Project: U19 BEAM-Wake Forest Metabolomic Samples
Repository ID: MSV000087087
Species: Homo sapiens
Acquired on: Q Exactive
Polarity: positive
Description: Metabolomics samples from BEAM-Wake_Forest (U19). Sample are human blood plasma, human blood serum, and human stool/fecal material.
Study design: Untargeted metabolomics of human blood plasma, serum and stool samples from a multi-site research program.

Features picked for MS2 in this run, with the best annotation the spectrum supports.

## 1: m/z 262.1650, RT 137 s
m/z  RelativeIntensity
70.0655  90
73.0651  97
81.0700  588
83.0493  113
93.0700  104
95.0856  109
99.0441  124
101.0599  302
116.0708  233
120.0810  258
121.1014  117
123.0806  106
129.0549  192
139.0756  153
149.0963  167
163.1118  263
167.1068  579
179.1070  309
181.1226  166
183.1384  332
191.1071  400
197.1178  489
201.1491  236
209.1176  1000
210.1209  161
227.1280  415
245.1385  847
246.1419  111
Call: The ion is C12H24NO5+. Confidence 1.00.
Fragment ions: 73.0651 = C4H9O+ | 81.0700 = C6H9+ | 83.0493 = C5H7O+ | 93.0700 = C7H9+ | 95.0856 = C7H11+ | 99.0441 = C5H7O2+ | 101.0599 = C5H9O2+ | 121.1014 = C9H13+ | 123.0806 = C8H11O+ | 129.0549 = C6H9O3+ | 139.0756 = C8H11O2+ | 149.0963 = C10H13O+ | 163.1118 = C11H15O+ | 167.1068 = C10H15O2+ | 179.1070 = C11H15O2+ | 181.1226 = C11H17O2+ | 183.1384 = C11H19O2+ | 191.1071 = C12H15O2+ | 197.1178 = C11H17O3+ | 201.1491 = C11H21O3+ | 209.1176 = C12H17O3+ | 227.1280 = C12H19O4+ | 245.1385 = C12H21O5+

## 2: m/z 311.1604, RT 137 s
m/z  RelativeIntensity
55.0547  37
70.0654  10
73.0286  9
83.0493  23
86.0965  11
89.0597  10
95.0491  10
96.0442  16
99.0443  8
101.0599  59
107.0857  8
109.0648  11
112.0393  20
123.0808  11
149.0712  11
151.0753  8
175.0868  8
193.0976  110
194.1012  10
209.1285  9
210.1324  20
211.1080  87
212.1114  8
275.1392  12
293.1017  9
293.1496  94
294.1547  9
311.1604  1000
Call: Best ion formula, uncertain: C15H23N2O5+. Confidence 0.68.
Structure candidates for C15H22N2O5 [M+H]+, most likely first: 5-[[3-(4-carboxybutoxy)-2-pyridinyl]amino]pentanoic acid, O=C(O)CCCCNc1ncccc1OCCCCC(=O)O: 0.31 | O=C(O)CCCCN(CCCCC(=O)O)c1ncccc1O (in silico): 0.03 | not listed: 0.66
Fragment ions: 55.0547 = C4H7+ | 70.0654 = C4H8N+ | 73.0286 = C3H5O2+ | 83.0493 = C5H7O+ | 86.0965 = C5H12N+ | 89.0597 = C4H9O2+ | 95.0491 = C6H7O+ | 96.0442 = C5H6NO+ | 99.0443 = C5H7O2+ | 101.0599 = C5H9O2+ | 107.0857 = C8H11+ | 109.0648 = C7H9O+ | 112.0393 = C5H6NO2+ | 123.0808 = C8H11O+ | 149.0712 = C8H9N2O+ | 151.0753 = C9H11O2+ | 175.0868 = C10H11N2O+ | 193.0976 = C10H13N2O2+ | 209.1285 = C11H17N2O2+ | 211.1080 = C10H15N2O3+ | 275.1392 = C15H19N2O3+ | 293.1496 = C15H21N2O4+ | 311.1604 = C15H23N2O5+ (precursor)

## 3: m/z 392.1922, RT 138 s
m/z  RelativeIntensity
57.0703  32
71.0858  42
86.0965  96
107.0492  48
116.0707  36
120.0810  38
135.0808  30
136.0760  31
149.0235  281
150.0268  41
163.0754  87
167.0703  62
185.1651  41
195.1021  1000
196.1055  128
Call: C17H30NO9+; most likely C17H26O9 as [M+NH4]+. No structure assigned. Confidence 0.99.
Structure candidates for C17H26O9 [M+NH4]+, most likely first: CCC(O)c1cc(OC)c(OC2OC(CO)C(O)C(O)C2O)c(OC)c1: 0.26 | not listed: 0.74
Fragment ions: 71.0858 = C5H11+ | 107.0492 = C7H7O+ | 149.0235 = C8H5O3+ | 163.0754 = C10H11O2+ | 167.0703 = C9H11O3+ | 195.1021 = C11H15O3+

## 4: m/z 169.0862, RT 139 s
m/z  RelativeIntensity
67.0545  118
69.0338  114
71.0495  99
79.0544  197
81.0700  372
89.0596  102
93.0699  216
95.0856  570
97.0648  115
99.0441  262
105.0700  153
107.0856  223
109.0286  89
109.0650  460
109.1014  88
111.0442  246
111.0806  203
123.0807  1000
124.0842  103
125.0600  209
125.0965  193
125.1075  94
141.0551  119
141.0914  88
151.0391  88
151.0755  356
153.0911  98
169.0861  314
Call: The ion is C9H13O3+. Confidence 1.00.
Fragment ions: 67.0545 = C5H7+ | 69.0338 = C4H5O+ | 71.0495 = C4H7O+ | 79.0544 = C6H7+ | 81.0700 = C6H9+ | 89.0596 = C4H9O2+ | 93.0699 = C7H9+ | 95.0856 = C7H11+ | 97.0648 = C6H9O+ | 99.0441 = C5H7O2+ | 105.0700 = C8H9+ | 107.0856 = C8H11+ | 109.0286 = C6H5O2+ | 109.0650 = C7H9O+ | 111.0442 = C6H7O2+ | 111.0806 = C7H11O+ | 123.0807 = C8H11O+ | 125.0600 = C7H9O2+ | 125.0965 = C8H13O+ | 141.0551 = C7H9O3+ | 141.0914 = C8H13O2+ | 151.0755 = C9H11O2+ | 169.0861 = C9H13O3+ (precursor)

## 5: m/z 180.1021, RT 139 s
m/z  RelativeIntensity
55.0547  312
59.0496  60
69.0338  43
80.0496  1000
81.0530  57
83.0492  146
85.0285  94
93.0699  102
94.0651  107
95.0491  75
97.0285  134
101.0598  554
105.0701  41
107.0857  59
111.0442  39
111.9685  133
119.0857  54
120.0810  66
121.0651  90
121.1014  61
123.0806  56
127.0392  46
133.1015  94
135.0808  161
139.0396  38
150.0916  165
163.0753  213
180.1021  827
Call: The ion is C10H14NO2+. Confidence 0.99.
Fragment ions: 55.0547 = C4H7+ | 59.0496 = C3H7O+ | 69.0338 = C4H5O+ | 80.0496 = C5H6N+ | 83.0492 = C5H7O+ | 85.0285 = C4H5O2+ | 93.0699 = C7H9+ | 94.0651 = C6H8N+ | 95.0491 = C6H7O+ | 97.0285 = C5H5O2+ | 101.0598 = C5H9O2+ | 105.0701 = C8H9+ | 107.0857 = C8H11+ | 119.0857 = C9H11+ | 120.0810 = C8H10N+ | 121.0651 = C8H9O+ | 121.1014 = C9H13+ | 123.0806 = C8H11O+ | 135.0808 = C9H11O+ | 150.0916 = C9H12NO+ | 163.0753 = C10H11O2+ | 180.1021 = C10H14NO2+ (precursor)

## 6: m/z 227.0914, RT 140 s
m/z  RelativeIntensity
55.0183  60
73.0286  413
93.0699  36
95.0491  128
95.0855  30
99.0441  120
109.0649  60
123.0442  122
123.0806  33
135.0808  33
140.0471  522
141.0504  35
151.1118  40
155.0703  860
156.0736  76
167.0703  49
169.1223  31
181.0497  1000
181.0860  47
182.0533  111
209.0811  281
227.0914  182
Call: The ion is C11H15O5+. Likely class: Organooxygen compounds. Confidence 1.00.
Fragment ions: 55.0183 = C3H3O+ | 73.0286 = C3H5O2+ | 95.0491 = C6H7O+ | 99.0441 = C5H7O2+ | 109.0649 = C7H9O+ | 123.0442 = C7H7O2+ | 140.0471 = C7H8O3+• | 155.0703 = C8H11O3+ | 167.0703 = C9H11O3+ | 181.0497 = C9H9O4+ | 181.0860 = C10H13O3+ | 209.0811 = C11H13O4+ | 227.0914 = C11H15O5+ (precursor)

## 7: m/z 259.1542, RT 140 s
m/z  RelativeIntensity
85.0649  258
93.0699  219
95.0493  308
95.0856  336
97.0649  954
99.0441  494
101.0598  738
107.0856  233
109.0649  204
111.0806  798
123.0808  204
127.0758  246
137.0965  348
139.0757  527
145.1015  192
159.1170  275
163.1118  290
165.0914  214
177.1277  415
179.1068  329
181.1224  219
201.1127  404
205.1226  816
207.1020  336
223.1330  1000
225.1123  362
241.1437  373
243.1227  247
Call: The ion is C13H23O5+. Confidence 0.99.
Fragment ions: 85.0649 = C5H9O+ | 93.0699 = C7H9+ | 95.0493 = C6H7O+ | 95.0856 = C7H11+ | 97.0649 = C6H9O+ | 99.0441 = C5H7O2+ | 101.0598 = C5H9O2+ | 107.0856 = C8H11+ | 109.0649 = C7H9O+ | 111.0806 = C7H11O+ | 123.0808 = C8H11O+ | 127.0758 = C7H11O2+ | 137.0965 = C9H13O+ | 139.0757 = C8H11O2+ | 145.1015 = C11H13+ | 159.1170 = C12H15+ | 163.1118 = C11H15O+ | 165.0914 = C10H13O2+ | 177.1277 = C12H17O+ | 179.1068 = C11H15O2+ | 181.1224 = C11H17O2+ | 201.1127 = C10H17O4+ | 205.1226 = C13H17O2+ | 207.1020 = C12H15O3+ | 223.1330 = C13H19O3+ | 225.1123 = C12H17O4+ | 241.1437 = C13H21O4+ | 243.1227 = C12H19O5+

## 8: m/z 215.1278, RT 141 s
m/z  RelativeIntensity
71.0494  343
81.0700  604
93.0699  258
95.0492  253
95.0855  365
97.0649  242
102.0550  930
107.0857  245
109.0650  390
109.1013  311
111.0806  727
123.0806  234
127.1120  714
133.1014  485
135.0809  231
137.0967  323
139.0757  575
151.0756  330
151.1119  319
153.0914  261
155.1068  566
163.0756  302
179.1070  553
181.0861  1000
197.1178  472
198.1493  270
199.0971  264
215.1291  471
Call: The ion is C11H19O4+. Confidence 0.94.
Fragment ions: 71.0494 = C4H7O+ | 81.0700 = C6H9+ | 93.0699 = C7H9+ | 95.0492 = C6H7O+ | 95.0855 = C7H11+ | 97.0649 = C6H9O+ | 107.0857 = C8H11+ | 109.0650 = C7H9O+ | 109.1013 = C8H13+ | 111.0806 = C7H11O+ | 123.0806 = C8H11O+ | 127.1120 = C8H15O+ | 133.1014 = C10H13+ | 135.0809 = C9H11O+ | 137.0967 = C9H13O+ | 139.0757 = C8H11O2+ | 151.0756 = C9H11O2+ | 151.1119 = C10H15O+ | 153.0914 = C9H13O2+ | 155.1068 = C9H15O2+ | 163.0756 = C10H11O2+ | 179.1070 = C11H15O2+ | 181.0861 = C10H13O3+ | 197.1178 = C11H17O3+ | 199.0971 = C10H15O4+ | 215.1291 = C11H19O4+ (precursor)
